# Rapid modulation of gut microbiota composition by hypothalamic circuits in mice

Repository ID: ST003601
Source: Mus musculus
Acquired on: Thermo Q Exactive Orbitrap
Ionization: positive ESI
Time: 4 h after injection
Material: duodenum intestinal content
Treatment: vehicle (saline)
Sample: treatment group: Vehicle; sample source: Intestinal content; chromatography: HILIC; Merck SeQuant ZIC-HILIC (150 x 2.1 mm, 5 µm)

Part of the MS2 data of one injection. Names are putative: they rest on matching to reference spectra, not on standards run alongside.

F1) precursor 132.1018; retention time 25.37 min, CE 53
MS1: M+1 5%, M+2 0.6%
(69.0700, 8.8) [C5H9+ (CH5NO2 lost)], (86.0965, 100.0) [C5H12N+ (CH2O2 lost)], (87.0446, 4.9) [C4H7O2+ (C2H7N lost)], (90.0551, 5.0) [C3H8NO2+ (C3H6 lost)], (111.1150, 4.1),
(132.1021, 8.2) [C6H14NO2+ precursor]
C6H14NO2+; most likely C6H13NO2 as [M+H]+. No structure assigned. Class: Carboxylic acids and derivatives.
Possible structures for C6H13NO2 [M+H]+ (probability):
  2-(propylamino)propanoic acid, CCCNC(C)C(=O)O (10%)
  Leucine, CC(C)CC(N)C(=O)O (9%)
  something else (81%)

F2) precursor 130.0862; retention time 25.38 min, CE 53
(57.0702, 18.3) [C4H9+ (C2H3NO2 lost)], (70.0653, 7.4) [C4H8N+ (C2H4O2 lost)], (71.0129, 79.7) [C3H3O2+ (C3H9N lost)], (71.0601, 4.0), (74.0965, 17.4) [C4H12N+ (C2O2 lost)],
(84.0808, 28.8) [C5H10N+ (CH2O2 lost)], (85.0398, 10.6), (88.0395, 100.0) [C3H6NO2+ (C3H6 lost)], (130.0868, 9.7) [C6H12NO2+ precursor]
C6H12NO2+; most likely C6H11NO2 as [M+H]+. No structure assigned.
Possible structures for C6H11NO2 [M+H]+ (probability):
  CC(C)NC(=O)C=CO (in silico) (9%)
  3-propoxyprop-2-enamide, CCCOC=CC(N)=O (3%)
  3-hydroxy-N-propylprop-2-enamide, CCCNC(=O)C=CO (3%)
  something else (85%)

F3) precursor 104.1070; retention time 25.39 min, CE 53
(58.0655, 100.0) [C3H8N+ (C2H6O lost)], (60.0811, 12.0) [C3H10N+ (C2H4O lost)], (87.0444, 10.7), (104.1071, 47.9) [C5H14NO+ precursor]
Composition C5H14NO+; not identified further.

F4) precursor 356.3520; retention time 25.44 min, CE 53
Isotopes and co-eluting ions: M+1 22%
(57.0703, 8.5) [C4H9+], (70.0655, 19.9) [C4H8N+], (72.0809, 100.0) [C4H10N+], (79.0589, 6.6), (90.0918, 22.4) [C4H12NO+],
(92.0028, 37.1), (311.2959, 15.6), (356.3524, 81.6) [C22H46NO2+ precursor]
C22H46NO2+; most likely C22H45NO2 as [M+H]+. No structure assigned. Class: Fatty Acyls.
Possible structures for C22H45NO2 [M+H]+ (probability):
  2-(dimethylamino)ethyl octadecanoate, CCCCCCCCCCCCCCCCCC(=O)OCCN(C)C (28%)
  1-(dimethylamino)ethyl octadecanoate, CCCCCCCCCCCCCCCCCC(=O)OC(C)N(C)C (4%)
  something else (68%)

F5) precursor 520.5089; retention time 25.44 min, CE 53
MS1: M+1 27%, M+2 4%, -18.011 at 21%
(55.0545, 23.2) [C4H7+], (57.0704, 6.3) [C4H9+], (67.0543, 22.1) [C5H7+], (69.0700, 8.8) [C5H9+], (79.0543, 19.5) [C6H7+],
(81.0698, 9.9) [C6H9+], (82.0652, 13.6) [C5H8N+], (93.0700, 9.5) [C7H9+], (95.0491, 8.0) [C6H7O+], (198.0180, 6.8),
(264.2686, 17.2) [C18H34N+], (293.3485, 6.1), (344.3145, 6.9), (520.5089, 100.0) [C34H66NO2+ precursor]
Lipid: Cer 18:1;O2/16:0 (C34H67NO3, [M+H-H2O]+). Double-bond positions are not determined.

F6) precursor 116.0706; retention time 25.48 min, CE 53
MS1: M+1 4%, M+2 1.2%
(70.0653, 100.0) [C4H8N+ (CH2O2 lost)], (71.0128, 16.0) [C3H3O2+ (C2H7N lost)], (88.0394, 16.3) [C3H6NO2+ (C2H4 lost)], (116.0707, 25.3) [C5H10NO2+ precursor]
C5H10NO2+; most likely C5H9NO2 as [M+H]+. No structure assigned.
Possible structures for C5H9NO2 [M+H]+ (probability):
  Proline, O=C(O)C1CCCN1 (41%)
  something else (59%)

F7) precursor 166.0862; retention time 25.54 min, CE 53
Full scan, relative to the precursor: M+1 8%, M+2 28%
(53.0391, 4.3) [C4H5+], (79.0542, 5.5) [C6H7+ (C3H5NO2 lost)], (91.0543, 6.5) [C7H7+ benzyl/tropylium], (93.0698, 4.2) [C7H9+ (C2H3NO2 lost)], (95.0493, 11.6) [C6H7O+ (C3H5NO lost)],
(103.0544, 41.4) [C8H7+ (CH5NO2 lost)], (120.0809, 100.0) [C8H10N+ phenylalanine immonium], (131.0499, 4.1), (166.0855, 5.0) [C9H12NO2+ precursor]
Neutral formula C9H11NO2 ([M+H]+); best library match Phenylalanine, SMILES NC(Cc1ccccc1)C(=O)O.

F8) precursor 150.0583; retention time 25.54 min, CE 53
(56.0498, 69.8) [C3H6N+ (C2H6O2S lost)], (61.0110, 100.0) [C2H5S+ (C3H7NO2 lost)], (102.0553, 17.0) [C4H8NO2+ (CH4S lost)], (104.0528, 45.9) [C4H10NS+ (CH2O2 lost)], (133.0318, 44.1) [C5H9O2S+ (NH3 lost)]
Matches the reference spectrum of Methionine. Formula C5H11NO2S, ion [M+H]+, structure C(CSC)C(N)C(=O)O.

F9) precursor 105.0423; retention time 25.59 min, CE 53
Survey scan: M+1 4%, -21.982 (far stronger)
(58.0885, 6.4), (59.0688, 25.3), (64.0160, 100.0) [C2H3NNa+ (C2H3N lost)], (94.1275, 8.2), (98.9888, 7.3)
Composition C4H6N2Na+; not identified further. Another ion of the same compound would help confirm this.

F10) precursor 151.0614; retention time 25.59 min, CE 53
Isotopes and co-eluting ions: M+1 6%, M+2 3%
(55.0294, 5.1) [C2H3N2+ (C4H4N2O lost)], (67.0292, 1.9) [C3H3N2+ (C3H4N2O lost)], (69.0449, 3.2) [C3H5N2+ (C3H2N2O lost)], (79.0291, 2.6) [C4H3N2+ (C2H4N2O lost)], (81.0446, 1.6) [C4H5N2+ (C2H2N2O lost)],
(82.0400, 4.7) [C3H4N3+ (C3H3NO lost)], (94.0400, 5.8) [C4H4N3+ (C2H3NO lost)], (96.0553, 1.5) [C4H6N3+ (C2HNO lost)], (106.0400, 2.4) [C5H4N3+ (CH3NO lost)], (108.0556, 2.4) [C5H6N3+ (HNCO lost)],
(110.0349, 11.0) [C4H4N3O+ (C2H3N lost)], (124.0505, 3.4) [C5H6N3O+ (HCN lost)], (133.0509, 4.6) [C6H5N4+ (H2O lost)], (151.0616, 100.0) [C6H7N4O+ precursor]
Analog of Hypoxanthine (O=c1[nH]cnc2[nH]cnc12); mass difference +14.0157, +CH2. Formula C6H6N4O, [M+H]+. The formula is firmer than the structure.

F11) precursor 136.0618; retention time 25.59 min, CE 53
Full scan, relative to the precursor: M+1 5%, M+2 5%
(91.0545, 4.3), (92.0242, 7.0) [C4H2N3+ (CH4N2 lost)], (94.0398, 4.7) [C4H4N3+ (CH2N2 lost)], (104.9733, 4.4), (119.0352, 21.1) [C5H3N4+ (NH3 lost)],
(136.0619, 100.0) [C5H6N5+ precursor]
Composition C5H6N5+; not identified further.

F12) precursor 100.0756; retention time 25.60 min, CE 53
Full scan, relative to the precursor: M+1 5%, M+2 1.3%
(56.0498, 4.6) [C3H6N+ (C2H4O lost)], (58.0653, 13.4) [C3H8N+ (C2H2O lost)], (61.0287, 18.1), (61.0399, 62.7), (70.0653, 7.0) [C4H8N+ (CH2O lost)],
(72.0445, 42.3) [C3H6NO+ (C2H4 lost)], (87.0680, 100.0)
Composition C5H10NO+; not identified further.

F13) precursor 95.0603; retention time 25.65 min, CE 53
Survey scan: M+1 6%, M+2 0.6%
(54.0343, 100.0) [C3H4N+ (C2H3N lost)]
Composition C5H7N2+; not identified further.

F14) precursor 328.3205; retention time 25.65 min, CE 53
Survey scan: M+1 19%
(53.9882, 3.7), (55.0545, 4.5) [C4H7+], (57.0704, 12.7) [C4H9+], (61.9026, 3.7), (70.0652, 9.5) [C4H8N+],
(71.0857, 4.6) [C5H11+], (72.0809, 83.0) [C4H10N+], (74.0138, 3.8), (90.0918, 15.6) [C4H12NO+], (103.9681, 4.0),
(121.9623, 4.2), (156.8816, 4.9), (283.2648, 21.5), (328.3207, 100.0) [C20H42NO2+ precursor]
C20H42NO2+; most likely C20H41NO2 as [M+H]+. No structure assigned.
Possible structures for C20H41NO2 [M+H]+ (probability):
  2-(dimethylamino)ethyl hexadecanoate, CCCCCCCCCCCCCCCC(=O)OCCN(C)C (16%)
  1-(dimethylamino)ethyl hexadecanoate, CCCCCCCCCCCCCCCC(=O)OC(C)N(C)C (9%)
  something else (75%)

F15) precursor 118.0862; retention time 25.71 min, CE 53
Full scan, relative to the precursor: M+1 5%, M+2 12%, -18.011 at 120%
(52.0186, 100.0) [C3H2N+ (C2H10O2 lost)], (56.0498, 52.2) [C3H6N+ (C2H6O2 lost)], (74.0601, 48.9) [C3H8NO+ (C2H4O lost)], (79.0291, 52.4), (84.0811, 16.8)
Composition C5H12NO2+; not identified further.

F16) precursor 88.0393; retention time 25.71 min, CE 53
(70.0292, 9.7) [C3H4NO+ (H2O lost)], (70.0652, 85.1), (71.0130, 100.0) [C3H3O2+ (NH3 lost)], (88.0395, 23.9) [C3H6NO2+ precursor]
Composition C3H6NO2+; not identified further.

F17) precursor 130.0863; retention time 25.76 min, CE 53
(56.0497, 4.0) [C3H6N+ (C3H6O2 lost)], (57.0702, 14.9) [C4H9+ (C2H3NO2 lost)], (70.0651, 4.9) [C4H8N+ (C2H4O2 lost)], (71.0129, 74.2) [C3H3O2+ (C3H9N lost)], (74.0965, 12.3) [C4H12N+ (C2O2 lost)],
(84.0808, 28.9) [C5H10N+ (CH2O2 lost)], (85.0398, 5.0), (88.0394, 100.0) [C3H6NO2+ (C3H6 lost)], (130.0862, 14.3) [C6H12NO2+ precursor]
C6H12NO2+; most likely C6H11NO2 as [M+H]+. No structure assigned.
Possible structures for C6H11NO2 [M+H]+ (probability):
  CC(C)NC(=O)C=CO (in silico) (9%)
  3-propoxyprop-2-enamide, CCCOC=CC(N)=O (3%)
  3-hydroxy-N-propylprop-2-enamide, CCCNC(=O)C=CO (3%)
  something else (85%)

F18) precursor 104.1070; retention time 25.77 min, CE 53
(58.0655, 100.0) [C3H8N+ (C2H6O lost)], (60.0810, 6.7) [C3H10N+ (C2H4O lost)], (87.0441, 4.8), (104.1070, 23.8) [C5H14NO+ precursor]
Composition C5H14NO+; not identified further. Class: Organonitrogen compounds.

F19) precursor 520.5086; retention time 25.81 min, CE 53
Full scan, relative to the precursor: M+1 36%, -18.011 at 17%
(55.0547, 21.2) [C4H7+], (57.0703, 7.2) [C4H9+], (67.0545, 22.3) [C5H7+], (69.0701, 8.8) [C5H9+], (79.0546, 14.4) [C6H7+],
(81.0700, 10.3) [C6H9+], (82.0652, 13.2) [C5H8N+], (92.0037, 20.1), (93.0703, 7.7) [C7H9+], (94.0656, 6.8) [C6H8N+],
(199.9503, 6.4), (264.2692, 22.8) [C18H34N+], (280.2661, 7.1), (520.5098, 100.0) [C34H66NO2+ precursor]
Level 3: Cer 18:1;O2/16:0 | C34H67NO3 | [M+H-H2O]+.

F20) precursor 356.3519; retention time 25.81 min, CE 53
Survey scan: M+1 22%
(57.0702, 14.3) [C4H9+], (70.0652, 9.4) [C4H8N+], (72.0809, 90.2) [C4H10N+], (90.0915, 18.0) [C4H12NO+], (92.0040, 10.9),
(96.0373, 6.6), (116.9597, 6.2), (155.9776, 6.7), (176.8234, 7.3), (311.2949, 18.7) [C20H39O2+ (C2H7N lost)],
(337.7101, 6.9), (356.3521, 100.0) [C22H46NO2+ precursor]
C22H46NO2+; most likely C22H45NO2 as [M+H]+. No structure assigned. Class: Fatty Acyls.
Possible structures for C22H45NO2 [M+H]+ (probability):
  2-(dimethylamino)ethyl octadecanoate, CCCCCCCCCCCCCCCCCC(=O)OCCN(C)C (28%)
  1-(dimethylamino)ethyl octadecanoate, CCCCCCCCCCCCCCCCCC(=O)OC(C)N(C)C (4%)
  something else (68%)

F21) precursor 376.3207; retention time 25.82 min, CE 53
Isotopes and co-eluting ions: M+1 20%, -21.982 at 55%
(67.0545, 16.5) [C5H7+], (72.0810, 94.4) [C4H10N+], (90.0916, 17.3) [C4H12NO+], (91.0546, 28.0) [C7H7+], (114.0656, 18.8),
(351.2126, 12.8), (376.3230, 100.0) [C24H42NO2+ precursor]
C24H42NO2+; most likely C24H41NO2 as [M+H]+. No structure assigned. Class: Fatty Acyls.
Possible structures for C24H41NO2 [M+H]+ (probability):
  CCCCCC=CCC=CCC=CCC=CCCCC(=O)OCCN(C)C (46%)
  CCCCCCC#CC1CCCC1CC=CCCCC(=O)OCCN(C)C (9%)
  N-(4-hydroxybutyl)icosa-5,8,11,14-tetraenamide, CCCCCC=CCC=CCC=CCC=CCCCC(=O)NCCCCO (8%)
  something else (37%)

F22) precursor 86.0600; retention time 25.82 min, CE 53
(54.0469, 5.7), (58.0654, 21.3) [C3H8N+ (CO lost)], (77.8931, 8.2), (86.0602, 100.0) [C4H8NO+ precursor]
Composition C4H8NO+; not identified further.
Possible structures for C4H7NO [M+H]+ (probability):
  1,3-dimethylaziridin-2-one, CC1C(=O)N1C (24%)
  3-ethylaziridin-2-one, CCC1NC1=O (5%)
  something else (71%)

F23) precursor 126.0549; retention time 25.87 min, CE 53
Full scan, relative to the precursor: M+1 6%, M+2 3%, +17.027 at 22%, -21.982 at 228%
(56.0498, 14.8) [C3H6N+ (C3H2O2 lost)], (57.0587, 9.4), (58.9431, 10.9), (80.0494, 18.0) [C5H6N+ (CH2O2 lost)], (89.0326, 10.3),
(108.0443, 27.0) [C6H6NO+ (H2O lost)], (126.0550, 100.0) [C6H8NO2+ precursor]
Composition C6H8NO2+; not identified further.

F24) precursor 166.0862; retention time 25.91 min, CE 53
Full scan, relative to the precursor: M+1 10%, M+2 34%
(91.0545, 4.1) [C7H7+ benzyl/tropylium], (95.0492, 10.4) [C6H7O+ (C3H5NO lost)], (103.0543, 30.0) [C8H7+ (CH5NO2 lost)], (120.0809, 100.0) [C8H10N+ phenylalanine immonium], (166.0862, 4.0) [C9H12NO2+ precursor]
Level 2: Phenylalanine | C9H11NO2 | [M+H]+ | NC(Cc1ccccc1)C(=O)O

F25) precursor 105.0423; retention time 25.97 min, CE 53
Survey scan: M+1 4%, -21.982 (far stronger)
(58.0657, 11.4), (59.0689, 20.3), (64.0160, 100.0) [C2H3NNa+ (C2H3N lost)], (92.0025, 12.5)
Composition C4H6N2Na+; not identified further. Another ion of the same compound would help confirm this.

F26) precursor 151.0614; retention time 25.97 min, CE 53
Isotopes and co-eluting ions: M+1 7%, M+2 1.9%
(55.0294, 5.2) [C2H3N2+ (C4H4N2O lost)], (67.0293, 2.5) [C3H3N2+ (C3H4N2O lost)], (69.0448, 2.5) [C3H5N2+ (C3H2N2O lost)], (79.0293, 2.0) [C4H3N2+ (C2H4N2O lost)], (82.0400, 4.6) [C3H4N3+ (C3H3NO lost)],
(85.0284, 1.5), (87.0041, 2.2), (94.0400, 5.9) [C4H4N3+ (C2H3NO lost)], (106.0400, 2.4) [C5H4N3+ (CH3NO lost)], (108.0555, 1.8) [C5H6N3+ (HNCO lost)],
(110.0350, 13.1) [C4H4N3O+ (C2H3N lost)], (124.0504, 3.7) [C5H6N3O+ (HCN lost)], (133.0510, 5.5) [C6H5N4+ (H2O lost)], (151.0615, 100.0) [C6H7N4O+ precursor]
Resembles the [M+H]+ spectrum of Hypoxanthine (O=c1[nH]cnc2[nH]cnc12, m/z 137.0458); the precursor differs by +CH2. Likely C6H6N4O, observed as [M+H]+. The link is tentative.

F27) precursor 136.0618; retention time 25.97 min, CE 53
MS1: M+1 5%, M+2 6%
(92.0028, 5.1), (92.0244, 8.1) [C4H2N3+ (CH4N2 lost)], (94.0401, 5.8) [C4H4N3+ (CH2N2 lost)], (119.0351, 23.1) [C5H3N4+ (NH3 lost)], (136.0619, 100.0) [C5H6N5+ precursor]
Composition C5H6N5+; not identified further.

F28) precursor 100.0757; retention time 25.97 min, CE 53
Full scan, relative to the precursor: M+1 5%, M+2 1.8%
(58.0656, 11.7) [C3H8N+ (C2H2O lost)], (61.0287, 22.3), (61.0400, 56.2), (70.0654, 5.2) [C4H8N+ (CH2O lost)], (72.0445, 43.0) [C3H6NO+ (C2H4 lost)],
(86.0603, 4.9) [C4H8NO+ (CH2 lost)], (87.0680, 100.0)
Composition C5H10NO+; not identified further.

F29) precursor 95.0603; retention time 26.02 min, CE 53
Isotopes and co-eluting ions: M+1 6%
(54.0343, 100.0) [C3H4N+ (C2H3N lost)]
Composition C5H7N2+; not identified further.

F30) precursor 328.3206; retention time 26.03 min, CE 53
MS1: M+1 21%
(55.0546, 4.0) [C4H7+], (56.0499, 4.3) [C3H6N+], (57.0702, 14.6) [C4H9+], (70.0651, 8.5) [C4H8N+], (71.0856, 4.2) [C5H11+],
(72.0809, 88.5) [C4H10N+], (90.0914, 14.9) [C4H12NO+], (116.9947, 3.8), (283.2635, 17.3) [C18H35O2+ (C2H7N lost)], (328.3211, 100.0) [C20H42NO2+ precursor]
C20H42NO2+; most likely C20H41NO2 as [M+H]+. No structure assigned.
Possible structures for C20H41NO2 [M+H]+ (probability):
  2-(dimethylamino)ethyl hexadecanoate, CCCCCCCCCCCCCCCC(=O)OCCN(C)C (16%)
  1-(dimethylamino)ethyl hexadecanoate, CCCCCCCCCCCCCCCC(=O)OC(C)N(C)C (9%)
  something else (75%)

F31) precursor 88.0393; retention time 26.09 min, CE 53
(70.0653, 74.4), (71.0129, 100.0) [C3H3O2+ (NH3 lost)], (88.0394, 34.4) [C3H6NO2+ precursor]
Composition C3H6NO2+; not identified further.

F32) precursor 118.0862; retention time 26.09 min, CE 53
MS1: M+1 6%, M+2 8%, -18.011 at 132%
(52.0187, 100.0) [C3H2N+ (C2H10O2 lost)], (53.0431, 21.1), (56.0500, 90.6) [C3H6N+ (C2H6O2 lost)], (74.0603, 94.7) [C3H8NO+ (C2H4O lost)], (79.0295, 62.8),
(92.0014, 24.1), (102.0551, 38.0) [C4H8NO2+ (CH4 lost)], (103.0545, 24.9), (116.1356, 22.5)
Composition C5H12NO2+; not identified further.

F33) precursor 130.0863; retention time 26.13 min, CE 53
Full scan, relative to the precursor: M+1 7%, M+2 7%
(57.0702, 11.3) [C4H9+ (C2H3NO2 lost)], (71.0129, 76.6) [C3H3O2+ (C3H9N lost)], (74.0964, 13.1) [C4H12N+ (C2O2 lost)], (84.0810, 28.5) [C5H10N+ (CH2O2 lost)], (85.0397, 9.9),
(88.0395, 100.0) [C3H6NO2+ (C3H6 lost)], (130.0864, 11.9) [C6H12NO2+ precursor]
C6H12NO2+; most likely C6H11NO2 as [M+H]+. No structure assigned.
Possible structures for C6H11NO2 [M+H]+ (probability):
  CC(C)NC(=O)C=CO (in silico) (9%)
  3-propoxyprop-2-enamide, CCCOC=CC(N)=O (3%)
  3-hydroxy-N-propylprop-2-enamide, CCCNC(=O)C=CO (3%)
  something else (85%)
